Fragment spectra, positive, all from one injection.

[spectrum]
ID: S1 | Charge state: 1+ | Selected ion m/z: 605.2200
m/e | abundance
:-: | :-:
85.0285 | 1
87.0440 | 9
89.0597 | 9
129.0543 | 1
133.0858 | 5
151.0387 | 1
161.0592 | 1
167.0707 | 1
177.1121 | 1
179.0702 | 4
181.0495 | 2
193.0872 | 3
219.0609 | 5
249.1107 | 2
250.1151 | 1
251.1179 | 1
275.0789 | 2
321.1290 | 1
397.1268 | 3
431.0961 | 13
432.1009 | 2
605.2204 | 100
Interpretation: Ion C28H38NaO13+, likely [M+Na]+ of C28H38O13; structure open. Elutes at 122 s.
Structure candidates for C28H38O13 [M+Na]+, most likely first: Lyoniresinol 9'-glucoside, COc1cc(C2c3c(cc(OC)c(O)c3OC)CC(CO)C2COC2OC(CO)C(O)C(O)C2O)cc(OC)c1O, p=0.46; Lyoniresinol 9-glucoside, COc1cc(C2c3c(cc(OC)c(O)c3OC)CC(COC3OC(CO)C(O)C(O)C3O)C2CO)cc(OC)c1O, p=0.06; COc1cc(C2c3c(cc(OC)c(O)c3OC)CC(CO)C2C2(OC)OC(CO)C(O)C(O)C2O)cc(OC)c1O, p=0.04; not listed, p=0.44
Peak formulas, by exact mass: 85.0285: C4H5O2+; 87.0440: C4H7O2+; 89.0597: C4H9O2+; 129.0543: C6H9O3+; 133.0858: C6H13O3+; 151.0387: C8H7O3+; 161.0592: C10H9O2+; 167.0707: C9H11O3+; 177.1121: C8H17O4+; 179.0702: C10H11O3+; 181.0495: C9H9O4+; 193.0872: C11H13O3+; 397.1268: C20H22NaO7+; 431.0961: C19H20NaO10+; 605.2204: C28H38NaO13+ precursor

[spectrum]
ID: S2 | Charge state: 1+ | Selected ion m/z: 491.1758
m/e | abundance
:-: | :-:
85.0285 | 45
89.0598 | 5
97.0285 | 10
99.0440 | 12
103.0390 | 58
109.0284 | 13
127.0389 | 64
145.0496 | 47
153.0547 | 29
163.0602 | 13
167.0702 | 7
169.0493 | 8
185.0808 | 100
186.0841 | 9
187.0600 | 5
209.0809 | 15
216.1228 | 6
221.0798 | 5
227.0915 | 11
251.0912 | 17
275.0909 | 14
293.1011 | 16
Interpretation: Ion C21H31O13+, likely [M+H]+ of C21H30O13; structure open. Class: Saccharolipids. Elutes at 124 s.
Structure candidates for C21H30O13 [M+H]+, most likely first: COc1cc(OC2OC(COC(=O)CC(C)(O)CC(=O)O)C(O)C(O)C2O)cc(OC)c1OC (in silico), p=0.21; not listed, p=0.79
Peak formulas, by exact mass: 85.0285: C4H5O2+; 89.0598: C4H9O2+; 97.0285: C5H5O2+; 99.0440: C5H7O2+; 103.0390: C4H7O3+; 109.0284: C6H5O2+; 127.0389: C6H7O3+; 145.0496: C6H9O4+; 153.0547: C8H9O3+; 163.0602: C6H11O5+; 167.0702: C9H11O3+; 169.0493: C8H9O4+; 185.0808: C9H13O4+; 187.0600: C8H11O5+; 209.0809: C11H13O4+; 221.0798: C12H13O4+; 227.0915: C11H15O5+; 251.0912: C13H15O5+; 293.1011: C15H17O6+

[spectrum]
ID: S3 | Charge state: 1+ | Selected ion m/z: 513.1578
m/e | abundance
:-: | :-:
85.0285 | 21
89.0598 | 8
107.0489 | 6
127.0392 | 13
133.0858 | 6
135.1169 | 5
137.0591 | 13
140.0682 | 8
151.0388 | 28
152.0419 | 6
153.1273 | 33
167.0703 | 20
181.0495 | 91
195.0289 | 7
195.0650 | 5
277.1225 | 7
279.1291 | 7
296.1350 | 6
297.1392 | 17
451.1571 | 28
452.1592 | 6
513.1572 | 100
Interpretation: Ion C21H30NaO13+, likely [M+Na]+ of C21H30O13; structure open. Class: Saccharolipids. Another ion of the same compound would help confirm this. Elutes at 125 s.
Peak formulas, by exact mass: 85.0285: C4H5O2+; 89.0598: C4H9O2+; 107.0489: C7H7O+; 127.0392: C6H7O3+; 133.0858: C6H13O3+; 135.1169: C10H15+; 137.0591: C8H9O2+; 151.0388: C8H7O3+; 153.1273: C10H17O+; 167.0703: C9H11O3+; 181.0495: C9H9O4+; 195.0289: C9H7O5+; 195.0650: C10H11O4+; 277.1225: C19H17O2+; 451.1571: C20H28NaO10+ loss of CH2O3; 513.1572: C21H30NaO13+ precursor

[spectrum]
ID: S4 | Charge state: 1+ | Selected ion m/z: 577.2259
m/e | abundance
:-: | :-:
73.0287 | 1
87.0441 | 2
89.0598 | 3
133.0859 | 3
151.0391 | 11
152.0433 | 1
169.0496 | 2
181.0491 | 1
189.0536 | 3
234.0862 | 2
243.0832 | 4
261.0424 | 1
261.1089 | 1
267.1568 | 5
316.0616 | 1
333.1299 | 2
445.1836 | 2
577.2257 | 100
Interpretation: Ion C27H38NaO12+, likely [M+Na]+ of C27H38O12; structure open. Elutes at 133 s.
Structure candidates for C27H38O12 [M+Na]+, most likely first: Ssioriside, COc1cc(CC(CO)C(COC2OCC(O)C(O)C2O)Cc2cc(OC)c(O)c(OC)c2)cc(OC)c1O, p=0.33; not listed, p=0.67
Peak formulas, by exact mass: 73.0287: C3H5O2+; 87.0441: C4H7O2+; 89.0598: C4H9O2+; 133.0859: C6H13O3+; 151.0391: C8H7O3+; 169.0496: C8H9O4+; 181.0491: C9H9O4+; 189.0536: C11H9O3+; 234.0862: C11H15NaO4+•; 243.0832: C9H16NaO6+; 261.1089: C13H18NaO4+; 267.1568: C13H24NaO4+; 333.1299: C16H22NaO6+; 445.1836: C22H30NaO8+; 577.2257: C27H38NaO12+ precursor

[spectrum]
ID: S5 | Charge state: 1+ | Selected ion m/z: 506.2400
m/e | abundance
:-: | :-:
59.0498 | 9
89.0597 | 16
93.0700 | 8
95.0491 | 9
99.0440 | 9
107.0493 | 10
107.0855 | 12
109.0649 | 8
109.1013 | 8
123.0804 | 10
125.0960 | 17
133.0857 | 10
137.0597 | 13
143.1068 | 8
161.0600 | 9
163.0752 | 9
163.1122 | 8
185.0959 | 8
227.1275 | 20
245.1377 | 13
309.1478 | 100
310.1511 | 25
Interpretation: Ion C26H36NO9+, likely [M+NH4]+ of C26H32O9; structure open. Elutes at 170 s.
Peak formulas, by exact mass: 59.0498: C3H7O+; 89.0597: C4H9O2+; 93.0700: C7H9+; 95.0491: C6H7O+; 99.0440: C5H7O2+; 107.0493: C7H7O+; 107.0855: C8H11+; 109.0649: C7H9O+; 109.1013: C8H13+; 123.0804: C8H11O+; 125.0960: C8H13O+; 133.0857: C6H13O3+; 137.0597: C8H9O2+; 143.1068: C8H15O2+; 161.0600: C10H9O2+; 163.0752: C10H11O2+; 163.1122: C11H15O+; 185.0959: C13H13O+; 227.1275: C12H19O4+; 245.1377: C12H21O5+; 309.1478: C20H21O3+

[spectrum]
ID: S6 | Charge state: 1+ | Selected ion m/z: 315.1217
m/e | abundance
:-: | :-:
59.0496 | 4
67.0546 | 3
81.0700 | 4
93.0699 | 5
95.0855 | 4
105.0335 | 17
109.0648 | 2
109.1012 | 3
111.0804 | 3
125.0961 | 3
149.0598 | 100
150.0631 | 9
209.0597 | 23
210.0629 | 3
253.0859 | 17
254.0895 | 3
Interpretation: Composition C18H19O5+; not identified further. May be an in-source fragment. Elutes at 189 s.
Peak formulas, by exact mass: 59.0496: C3H7O+; 93.0699: C7H9+; 105.0335: C7H5O+; 149.0598: C9H9O2+; 209.0597: C14H9O2+; 253.0859: C16H13O3+ loss of C2H6O2

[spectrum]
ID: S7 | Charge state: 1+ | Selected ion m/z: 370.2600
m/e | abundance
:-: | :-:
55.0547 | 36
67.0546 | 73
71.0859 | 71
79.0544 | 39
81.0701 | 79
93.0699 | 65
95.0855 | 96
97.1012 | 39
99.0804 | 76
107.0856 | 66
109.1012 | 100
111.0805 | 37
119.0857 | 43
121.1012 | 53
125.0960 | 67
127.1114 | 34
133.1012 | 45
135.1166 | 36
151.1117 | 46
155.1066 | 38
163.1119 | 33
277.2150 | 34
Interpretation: Formula C20H32O5 ([M+NH4]+), rings plus double bonds: 5. No structure assigned. Elutes at 200 s.
Peak formulas, by exact mass: 55.0547: C4H7+; 67.0546: C5H7+; 71.0859: C5H11+; 79.0544: C6H7+; 81.0701: C6H9+; 93.0699: C7H9+; 95.0855: C7H11+; 97.1012: C7H13+; 99.0804: C6H11O+; 107.0856: C8H11+; 109.1012: C8H13+; 111.0805: C7H11O+; 119.0857: C9H11+; 121.1012: C9H13+; 125.0960: C8H13O+; 127.1114: C8H15O+; 133.1012: C10H13+; 135.1166: C10H15+; 151.1117: C10H15O+; 155.1066: C9H15O2+; 163.1119: C11H15O+; 277.2150: C18H29O2+ loss of C2H7NO3

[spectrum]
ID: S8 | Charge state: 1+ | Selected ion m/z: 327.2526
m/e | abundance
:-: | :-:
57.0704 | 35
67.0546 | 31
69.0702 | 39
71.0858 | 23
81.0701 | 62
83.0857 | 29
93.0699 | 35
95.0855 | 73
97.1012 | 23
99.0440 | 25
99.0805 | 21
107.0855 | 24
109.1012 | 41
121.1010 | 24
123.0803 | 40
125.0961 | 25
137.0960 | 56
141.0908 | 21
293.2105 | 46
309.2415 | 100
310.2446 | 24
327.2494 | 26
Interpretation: Level 3: related to FA 18:2;O, with +CH2O (+30.0106 Da). 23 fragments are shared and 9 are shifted. That gives C19H34O4 ([M+H]+). The formula is firmer than the structure. Elutes at 225 s.
Peak formulas, by exact mass: 57.0704: C4H9+; 67.0546: C5H7+; 69.0702: C5H9+; 71.0858: C5H11+; 81.0701: C6H9+; 83.0857: C6H11+; 93.0699: C7H9+; 95.0855: C7H11+; 97.1012: C7H13+; 99.0440: C5H7O2+; 99.0805: C6H11O+; 107.0855: C8H11+; 109.1012: C8H13+; 121.1010: C9H13+; 123.0803: C8H11O+; 125.0961: C8H13O+; 137.0960: C9H13O+; 141.0908: C8H13O2+; 309.2415: C19H33O3+ loss of H2O; 327.2494: C19H35O4+ precursor

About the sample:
Source: Homo sapiens
Acquired on: Q Exactive
Run details: time: day 2; method: C18 reverse phase, positive ESI, Q Exactive; extract: ethanol-water (9:1); material: arm skin swab
